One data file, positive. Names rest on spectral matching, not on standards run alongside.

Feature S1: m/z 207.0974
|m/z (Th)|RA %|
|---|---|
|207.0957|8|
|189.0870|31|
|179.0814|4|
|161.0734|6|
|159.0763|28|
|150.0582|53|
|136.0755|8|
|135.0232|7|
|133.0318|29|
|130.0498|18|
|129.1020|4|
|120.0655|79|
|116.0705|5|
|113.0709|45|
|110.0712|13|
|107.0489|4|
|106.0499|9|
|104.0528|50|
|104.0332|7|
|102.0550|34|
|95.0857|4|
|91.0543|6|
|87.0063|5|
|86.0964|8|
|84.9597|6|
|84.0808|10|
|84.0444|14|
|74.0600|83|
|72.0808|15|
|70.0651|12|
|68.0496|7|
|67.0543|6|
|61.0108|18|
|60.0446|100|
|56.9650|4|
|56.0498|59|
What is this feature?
Composition C7H15N2O5+; not identified further. Likely class: Carboxylic acids and derivatives. Estimated probability 1.00. Retention time: 0.3 min.
Peaks:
- 56.0498 C3H6N+
- 60.0446 C2H6NO+
- 67.0543 C5H7+
- 68.0496 C4H6N+
- 70.0651 C4H8N+
- 72.0808 C4H10N+
- 74.0600 C3H8NO+
- 84.0444 C4H6NO+
- 84.0808 C5H10N+
- 86.0964 C5H12N+
- 102.0550 C4H8NO2+
- 104.0332 C3H6NO3+
- 106.0499 C3H8NO3+
- 113.0709 C5H9N2O+
- 116.0705 C5H10NO2+
- 120.0655 C4H10NO3+
- 129.1020 C6H13N2O+
- 130.0498 C5H8NO3+
- 159.0763 C6H11N2O3+
- 189.0870 C7H13N2O4+
- 207.0957 precursor

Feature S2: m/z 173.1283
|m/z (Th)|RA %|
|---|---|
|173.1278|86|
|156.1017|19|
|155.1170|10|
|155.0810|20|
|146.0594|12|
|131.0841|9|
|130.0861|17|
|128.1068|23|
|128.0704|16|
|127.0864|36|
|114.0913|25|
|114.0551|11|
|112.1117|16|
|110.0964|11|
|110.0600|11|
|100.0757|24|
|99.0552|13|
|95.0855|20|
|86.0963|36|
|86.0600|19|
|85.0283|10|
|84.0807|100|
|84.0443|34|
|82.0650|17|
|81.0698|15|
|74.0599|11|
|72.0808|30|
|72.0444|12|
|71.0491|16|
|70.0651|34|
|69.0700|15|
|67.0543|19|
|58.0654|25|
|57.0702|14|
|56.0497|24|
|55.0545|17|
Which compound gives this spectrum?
Composition C8H17N2O2+; not identified further. Estimated probability 0.99. Retention time: 0.1 min.
Ranked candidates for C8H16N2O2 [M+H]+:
- CC(=O)C(=O)NCCCCCN (in silico) (0.11)
- CCC(=O)C(=O)NCCCCN (in silico) (0.03)
- 4,8-diaminooctane-2,3-dione, CC(=O)C(=O)C(N)CCCCN (0.03)
- something else (0.83)
Peaks:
- 55.0545 C4H7+
- 56.0497 C3H6N+
- 57.0702 C4H9+
- 58.0654 C3H8N+
- 67.0543 C5H7+
- 69.0700 C5H9+
- 70.0651 C4H8N+
- 71.0491 C4H7O+
- 72.0444 C3H6NO+
- 72.0808 C4H10N+
- 74.0599 C3H8NO+
- 81.0698 C6H9+
- 82.0650 C5H8N+
- 84.0443 C4H6NO+
- 84.0807 C5H10N+
- 85.0283 C4H5O2+
- 86.0600 C4H8NO+
- 86.0963 C5H12N+
- 95.0855 C7H11+
- 99.0552 C4H7N2O+
- 100.0757 C5H10NO+
- 110.0600 C6H8NO+
- 110.0964 C7H12N+
- 112.1117 C7H14N+
- 114.0551 C5H8NO2+
- 114.0913 C6H12NO+
- 127.0864 C6H11N2O+
- 128.0704 C6H10NO2+
- 128.1068 C7H14NO+
- 130.0861 C6H12NO2+
- 155.1170 C8H15N2O+
- 156.1017 C8H14NO2+
- 173.1278 precursor

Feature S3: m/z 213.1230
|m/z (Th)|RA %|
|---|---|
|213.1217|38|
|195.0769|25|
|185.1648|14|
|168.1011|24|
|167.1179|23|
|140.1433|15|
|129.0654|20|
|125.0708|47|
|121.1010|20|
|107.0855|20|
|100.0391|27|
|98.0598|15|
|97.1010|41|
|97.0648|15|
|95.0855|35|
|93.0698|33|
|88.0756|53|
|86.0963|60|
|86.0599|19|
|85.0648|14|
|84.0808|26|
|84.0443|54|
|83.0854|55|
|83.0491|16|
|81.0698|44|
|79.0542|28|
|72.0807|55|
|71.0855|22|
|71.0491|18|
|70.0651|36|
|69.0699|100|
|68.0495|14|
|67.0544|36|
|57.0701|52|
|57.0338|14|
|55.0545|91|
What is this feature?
Composition C10H17N2O3+; not identified further. Likely class: Diazines. Estimated probability 0.90. Retention time: 0.1 min.
Peaks:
- 55.0545 C4H7+
- 57.0338 C3H5O+
- 57.0701 C4H9+
- 67.0544 C5H7+
- 68.0495 C4H6N+
- 69.0699 C5H9+
- 70.0651 C4H8N+
- 71.0491 C4H7O+
- 71.0855 C5H11+
- 72.0807 C4H10N+
- 79.0542 C6H7+
- 81.0698 C6H9+
- 83.0491 C5H7O+
- 83.0854 C6H11+
- 84.0443 C4H6NO+
- 84.0808 C5H10N+
- 85.0648 C5H9O+
- 86.0599 C4H8NO+
- 86.0963 C5H12N+
- 88.0756 C4H10NO+
- 93.0698 C7H9+
- 95.0855 C7H11+
- 97.0648 C6H9O+
- 97.1010 C7H13+
- 98.0598 C5H8NO+
- 100.0391 C4H6NO2+
- 107.0855 C8H11+
- 121.1010 C9H13+
- 125.0708 C6H9N2O+
- 129.0654 C5H9N2O2+
- 167.1179 C9H15N2O+
- 168.1011 C9H14NO2+
- 213.1217 precursor

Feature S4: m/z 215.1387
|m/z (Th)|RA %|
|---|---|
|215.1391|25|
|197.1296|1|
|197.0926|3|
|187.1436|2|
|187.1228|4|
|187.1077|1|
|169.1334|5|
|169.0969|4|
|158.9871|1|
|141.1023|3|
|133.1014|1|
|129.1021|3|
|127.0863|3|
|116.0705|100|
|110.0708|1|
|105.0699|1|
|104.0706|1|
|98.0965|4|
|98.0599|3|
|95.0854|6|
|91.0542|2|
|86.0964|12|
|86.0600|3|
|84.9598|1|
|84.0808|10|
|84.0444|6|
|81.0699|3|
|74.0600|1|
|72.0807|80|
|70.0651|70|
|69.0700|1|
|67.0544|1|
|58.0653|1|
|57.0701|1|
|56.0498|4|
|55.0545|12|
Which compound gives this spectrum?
Formula C10H18N2O3, ion [M+H]+. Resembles Valylproline (C1(C(=O)O)CCCN1C(=O)C(N)C(C)C) but not peak for peak; possibly an isomer. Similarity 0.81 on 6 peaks. Retention time: 0.8 min.
Peaks:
- 55.0545 C4H7+
- 70.0651 C4H8N+
- 72.0807 C4H10N+
- 74.0600 C3H8NO+
- 84.0444 C4H6NO+
- 84.0808 C5H10N+
- 86.0964 C5H12N+
- 104.0706 C4H10NO2+
- 116.0705 C5H10NO2+
- 127.0863 C6H11N2O+
- 129.1021 C6H13N2O+
- 215.1391 precursor

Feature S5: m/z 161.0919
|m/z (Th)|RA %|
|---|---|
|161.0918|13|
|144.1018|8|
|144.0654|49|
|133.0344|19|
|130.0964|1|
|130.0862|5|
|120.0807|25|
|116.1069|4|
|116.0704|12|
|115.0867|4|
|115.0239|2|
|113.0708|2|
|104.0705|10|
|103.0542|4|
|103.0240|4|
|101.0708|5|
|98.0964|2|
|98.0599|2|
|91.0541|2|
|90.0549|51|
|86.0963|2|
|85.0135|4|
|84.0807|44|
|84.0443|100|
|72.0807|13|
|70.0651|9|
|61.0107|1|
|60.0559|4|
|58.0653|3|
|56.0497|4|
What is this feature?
Likely formula C6H12N2O3 ([M+H]+, ion C6H13N2O3+). Estimated probability 0.85. Retention time: 0.3 min.
Peaks:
- 56.0497 C3H6N+
- 70.0651 C4H8N+
- 72.0807 C4H10N+
- 84.0443 C4H6NO+
- 84.0807 C5H10N+
- 90.0549 C3H8NO2+
- 101.0708 C4H9N2O+
- 104.0705 C4H10NO2+
- 116.0704 C5H10NO2+
- 144.0654 C6H10NO3+
- 161.0918 precursor

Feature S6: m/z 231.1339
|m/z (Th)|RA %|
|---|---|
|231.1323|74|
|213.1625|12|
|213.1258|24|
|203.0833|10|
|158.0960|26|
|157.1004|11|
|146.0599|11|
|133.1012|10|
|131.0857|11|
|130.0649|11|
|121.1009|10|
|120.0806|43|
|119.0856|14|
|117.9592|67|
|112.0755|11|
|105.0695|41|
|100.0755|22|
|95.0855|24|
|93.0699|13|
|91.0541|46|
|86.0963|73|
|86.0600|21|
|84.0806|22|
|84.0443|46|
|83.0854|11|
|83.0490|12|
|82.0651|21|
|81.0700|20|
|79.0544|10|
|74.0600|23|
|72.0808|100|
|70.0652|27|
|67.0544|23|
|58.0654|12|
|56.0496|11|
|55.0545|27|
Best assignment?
Composition C10H19N2O4+; not identified further. Estimated probability 0.98. Retention time: 0.2 min.
Peaks:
- 55.0545 C4H7+
- 56.0496 C3H6N+
- 58.0654 C3H8N+
- 67.0544 C5H7+
- 70.0652 C4H8N+
- 72.0808 C4H10N+
- 74.0600 C3H8NO+
- 79.0544 C6H7+
- 81.0700 C6H9+
- 82.0651 C5H8N+
- 83.0490 C5H7O+
- 83.0854 C6H11+
- 84.0443 C4H6NO+
- 84.0806 C5H10N+
- 86.0600 C4H8NO+
- 86.0963 C5H12N+
- 91.0541 C7H7+
- 93.0699 C7H9+
- 95.0855 C7H11+
- 100.0755 C5H10NO+
- 105.0695 C8H9+
- 112.0755 C6H10NO+
- 119.0856 C9H11+
- 120.0806 C8H10N+
- 121.1009 C9H13+
- 130.0649 C9H8N+
- 146.0599 C9H8NO+
- 231.1323 precursor

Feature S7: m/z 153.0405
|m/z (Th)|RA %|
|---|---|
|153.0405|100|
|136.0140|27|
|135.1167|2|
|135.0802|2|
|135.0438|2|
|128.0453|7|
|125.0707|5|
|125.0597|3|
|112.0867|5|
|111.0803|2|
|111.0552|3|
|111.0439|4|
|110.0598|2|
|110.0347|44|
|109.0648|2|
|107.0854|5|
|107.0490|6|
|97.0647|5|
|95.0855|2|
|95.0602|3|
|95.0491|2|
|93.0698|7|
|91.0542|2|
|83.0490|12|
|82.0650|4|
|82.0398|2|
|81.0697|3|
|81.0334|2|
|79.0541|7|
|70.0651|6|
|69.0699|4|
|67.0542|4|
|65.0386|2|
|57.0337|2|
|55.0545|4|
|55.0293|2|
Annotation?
Likely formula C5H4N4O2 ([M+H]+, ion C5H5N4O2+). Estimated probability 0.90. Retention time: 0.0 min.
Ranked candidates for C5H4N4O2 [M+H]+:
- Oxypurinol, O=c1nc2[nH][nH]cc-2c(=O)[nH]1 (0.16)
- 3-hydroxy-7H-purin-6-one, O=c1ncn(O)c2nc[nH]c12 (0.04)
- something else (0.80)
Peaks:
- 55.0293 C2H3N2+
- 110.0347 C4H4N3O+
- 153.0405 precursor

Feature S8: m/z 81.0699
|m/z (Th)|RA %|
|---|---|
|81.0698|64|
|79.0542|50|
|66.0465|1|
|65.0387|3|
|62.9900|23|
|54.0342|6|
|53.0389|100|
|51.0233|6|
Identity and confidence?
Composition C6H9+; not identified further. Estimated probability 0.99. Retention time: 0.3 min.
Peaks:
- 51.0233 C4H3+
- 53.0389 C4H5+
- 81.0698 precursor

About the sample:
Sample origin: Mus musculus
Mass spectrometer: Q Exactive
Run details: time: 12 days post infection; material: small intestine tissue; treatment: uninfected control; health: healthy; setting: duodenum; distance from anus: 50 cm; method: C8 reverse phase, positive mode, Q Exactive ddMS2
Dataset: Mice GIMap Small-Intestine Positive
MassIVE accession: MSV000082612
